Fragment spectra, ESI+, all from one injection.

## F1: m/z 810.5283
Major: 625.5150, 810.5276 [C44H77NO10P+ (precursor)], 712.5944. Moderate: 710.5930, 730.6045, 550.5403, 339.2884 [C21H39O3+], 264.2673 [C18H34N+], 265.2710, 548.5367 [C36H70NO2+]. Minor: 728.6043, 532.5304, 549.5453, 711.5988.
Call: [M+H]+ of PS 38:5, C44H76NO10P (rule-based lipid annotation). Sum composition; the individual chains are not resolved. RT = 333 s

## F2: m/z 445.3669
Major: 445.3685 [C29H49O3+ (precursor)]. Moderate: 139.0760 [C8H11O2+], 307.2995 [C21H39O+], 417.3684, 427.3583 [C29H47O2+ loss of H2O], 289.2908 [C21H37+], 231.1373 [C15H19O2+]. Minor: 149.1348, 165.0910 [C10H13O2+], 109.1002 [C8H13+], 163.1478 [C12H19+], 193.0868 [C11H13O3+], 417.3925, 189.1301, 385.3263, 385.3501, 217.1235 [C14H17O2+], 273.1827, 135.1164 [C10H15+], 165.0531, 95.0860 [C7H11+], 83.0872, 253.0948, 147.1191, 137.0634, 219.1447, 409.3436 [C29H45O+ loss of 2 H2O], 97.1022 [C7H13+].
Call: The ion is C29H49O3+. Estimated probability 0.98. RT = 360 s.
Ranked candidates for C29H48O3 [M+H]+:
CC(=CCC1=C(C)C(=O)C2(C)OC2(C)C1=O)CCCC(C)CCCC(C)CCCC(C)C: 0.07
Cc1c(C)c2c(c(C=O)c1O)CCC(C)(CCCC(C)CCCC(C)CCCC(C)C)O2: 0.04
not listed: 0.89

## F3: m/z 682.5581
Major: 682.5583 [C40H76NO7+ (precursor)], 264.2684 [C18H34N+]. Moderate: 119.0859 [C9H11+], 502.4972 [C34H64NO+], 120.0900. Minor: 520.5110 [C34H66NO2+], 504.5083, 282.2769, 252.2710, 562.3754, 490.5083, 133.0651, 680.2838, 680.4051, 117.0715, 256.2690, 664.4376, 490.4832, 561.3692.
Call: The ion is C40H76NO7+. Class: Sphingolipids. Estimated probability 0.97. RT = 372 s

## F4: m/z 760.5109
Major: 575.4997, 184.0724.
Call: [M+H]+ of PS 34:2, C40H74NO10P (rule-based lipid annotation). Only the total of carbons and double bonds is known. RT = 319 s

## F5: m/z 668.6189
Major: 310.3094 [C20H40NO+]. Moderate: 668.6096, 293.2793, 275.2736 [C20H35+]. Minor: 359.3219, 149.1262, 310.3340.
Call: The ion is C41H82NO5+. Estimated probability 0.98. RT = 223 s

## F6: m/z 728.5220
Major: 728.5194 [C40H75NO8P+ (precursor)], 184.0733 [C5H15NO4P+]. Moderate: 599.5015 [C39H67O4+]. Minor: 339.2928, 313.2699, 711.4851, 390.2752 [C20H41NO4P+], 308.3000, 185.0751, 125.0010, 710.6002, 407.2547, 587.5316, 545.4688.
Call: [M+H]+ of PC 32:3, C40H74NO8P (rule-based lipid annotation). RT = 343 s

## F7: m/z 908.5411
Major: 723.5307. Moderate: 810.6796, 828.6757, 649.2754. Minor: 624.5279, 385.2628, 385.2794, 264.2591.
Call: phosphatidylserine; PS 46:12; C52H78NO10P; [M+H]+. Sum composition; the individual chains are not resolved. RT = 311 s

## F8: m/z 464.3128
Major: 464.3120 [C23H47NO6P+ (precursor)], 292.2997 [C20H38N+], 310.3104 [C20H40NO+], 446.3024 [C23H45NO5P+ loss of H2O]. Moderate: 390.2757 [C20H41NO4P+ loss of C3H6O2]. Minor: 155.0099, 173.0204.
Call: The ion is C23H47NO6P+. Class: Glycerophospholipids. Estimated probability 1.00. RT = 135 s

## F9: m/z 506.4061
Major: 397.3322 [C24H45O4+], 471.3667 [C27H51O6+ loss of H2O + NH3], 341.3048 [C21H41O3+], 506.4023 [C27H56NO7+ (precursor)], 489.3846, 359.3149 [C21H43O4+]. Moderate: 187.0979 [C9H15O4+], 471.3410, 249.2592 [C18H33+], 267.2715. Minor: 355.2871, 57.0749, 113.0614, 131.0726, 312.3253, 75.0477.
Call: Likely formula C27H52O7 ([M+NH4]+, ion C27H56NO7+). Class: Glycerolipids. Estimated probability 0.97. RT = 222 s

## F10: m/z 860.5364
Major: 361.2719 [C23H37O3+], 385.2742, 798.5930, 843.5292. Moderate: 523.3212, 807.5185 [C45H76O10P+ loss of C3H3N], 843.4788, 736.6426, 825.4866, 736.6042, 522.2805 [C24H45NO9P+], 675.6166, 843.5669, 825.5150, 360.3259 [C24H42NO+]. Minor: 860.5255, 344.3470, 461.2628, 860.5377 [C48H79NO10P+ (precursor)], 523.3325, 203.1806, 523.3728.
Call: Tentative composition C48H79NO10P+. RT = 277 s

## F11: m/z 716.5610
Major: 698.5571 [C40H76NO8+ loss of H2O], 575.4941, 536.5022 [C34H66NO3+], 518.4901 [C34H64NO2+]. Moderate: 264.2674 [C18H34N+], 601.5181 [C39H69O4+], 573.4910 [C37H65O4+], 236.2384 [C16H30N+], 574.4910, 506.4925 [C33H64NO2+], 184.0734, 554.5195. Minor: 520.5034, 627.2545, 185.0781, 254.2480, 296.2937.
Call: Lipid HexCer 34:1;O3 (C40H77NO9, [M+H]+); chains and positions are not fixed. Estimated probability 0.91. RT = 360 s

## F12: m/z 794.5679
Major: 794.5684 [C45H81NO8P+ (precursor)]. Moderate: 184.0733 [C5H15NO4P+], 651.5360, 653.5519 [C43H73O4+]. Minor: 707.5324, 699.2650, 792.0690, 707.5569, 777.5668, 449.3060, 651.4719, 792.0031, 706.5449.
Call: The ion is C45H81NO8P+. Class: Glycerophospholipids. Estimated probability 0.95. RT = 374 s

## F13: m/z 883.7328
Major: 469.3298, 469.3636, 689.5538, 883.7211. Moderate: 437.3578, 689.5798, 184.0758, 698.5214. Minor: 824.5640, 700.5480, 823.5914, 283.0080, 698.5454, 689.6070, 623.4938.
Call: No confident match or formula. RT = 339 s

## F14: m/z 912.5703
Major: 912.5662 [C52H83NO10P+ (precursor)], 854.5673 [C50H81NO8P+ loss of C2H2O2], 727.5623. Moderate: 184.0721, 652.5291. Minor: 718.5850, 718.5287, 651.5147.
Call: Level 3: PS 46:10 | C52H82NO10P | [M+H]+. Sum composition; the individual chains are not resolved. RT = 349 s

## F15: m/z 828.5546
Major: 828.5491, 551.5023 [C35H67O4+]. Moderate: 184.0732 [C5H15NO4P+], 811.5438. Minor: 711.5856, 713.5933, 413.2688, 770.6018, 729.6335, 769.4739, 414.2796, 699.5527 [C37H80O9P+], 666.6526, 770.5235 [C38H77NO12P+ loss of C3H6O], 731.5812, 711.6071, 825.8873, 792.7095, 644.4536, 568.5436, 549.5530, 239.2353, 470.3750, 811.5013, 264.2616.
Call: The ion is best explained as C41H83NO13P+. RT = 336 s

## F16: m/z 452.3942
Major: 239.1491 [C10H23O6+], 452.3942 [C24H54NO6+ (precursor)], 435.3687 [C24H51O6+ loss of NH3], 133.0861. Moderate: 89.0608, 177.1116. Minor: 195.1214, 151.0969.
Call: Likely formula C24H50O6 ([M+NH4]+, ion C24H54NO6+). Class: Organooxygen compounds. Estimated probability 0.98. RT = 158 s.
Ranked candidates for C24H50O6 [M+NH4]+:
CCCCCCCCCCCCCCOCCOCCOCCOCCOCCO: 0.43
CCCCCCCCCCCCC(C)OCCOCCOCCOCCOCCO (in silico): 0.05
not listed: 0.52

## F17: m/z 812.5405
Major: 623.4995, 812.5406 [C44H79NO10P+ (precursor)], 627.5247. Moderate: 626.5189, 795.5165 [C44H76O10P+ loss of NH3], 625.5151.
Call: phosphatidylglycerol (or its isomer BMP); PG 38:6; C44H75O10P; [M+NH4]+. RT = 320 s

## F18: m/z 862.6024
Major: 764.6388 [C46H86NO7+ loss of H2O4S], 782.6475 [C46H88NO8+ loss of SO3], 602.5862 [C40H76NO2+], 677.5512. Moderate: 264.2693 [C18H34N+], 584.5724, 802.4749, 765.5711 [C45H81O7S+ loss of CH7NO4], 262.2549 [C18H32N+], 742.4865. Minor: 677.5907, 559.5195, 804.5483, 620.6047, 804.6291, 586.5914.
Call: Lipid SHexCer 40:2;O2 (C46H87NO11S, [M+H]+); chains and positions are not fixed. Estimated probability 0.97. RT = 374 s

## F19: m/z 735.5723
Major: 379.2827, 735.5774 [C42H80NaO8+ (precursor)], 615.2178. Moderate: 184.0727 [C9H12O4+•]. Minor: 673.5060, 185.0720.
Call: The ion is C42H80NaO8+. Estimated probability 0.96. RT = 193 s

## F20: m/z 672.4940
Major: 672.4955 [C37H71NO7P+ (precursor)], 285.2426 [C17H33O3+], 388.2594 [C20H39NO4P+], 531.4769 [C35H63O3+]. Moderate: 637.5399. Minor: 408.2535 [C19H39NO6P+], 311.2623, 211.2056 [C14H27O+], 341.3108, 654.4843 [C37H69NO6P+ loss of H2O], 509.4560 [C32H61O4+], 290.2837, 279.2344, 362.2455, 655.5540, 462.3005, 283.2280, 399.2767, 229.2158, 523.4641, 655.4818, 577.0880, 254.2537, 371.2841, 353.2706, 603.5339.
Call: Likely formula C37H70NO7P ([M+H]+, ion C37H71NO7P+). Class: Glycerophospholipids. Estimated probability 0.96. RT = 372 s

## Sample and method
Source: Mus musculus
Study design: Male mice of three strains (BKS, BL6, BTBR) with wild-type or db/+ or ob/+ genotypes were fed a control diet or a 54% lard high-fat diet for about 32 weeks. Lipidomics of sciatic nerve was used to find lipid changes linked to diet-induced peripheral neuropathy.
Sample: genotype: wild type; material: sciatic nerve; treatment: high-fat diet (54% kcal lard); strain: BL6 (C57BL/6J); time: 36 weeks of age; method: QTOF positive mode
Title: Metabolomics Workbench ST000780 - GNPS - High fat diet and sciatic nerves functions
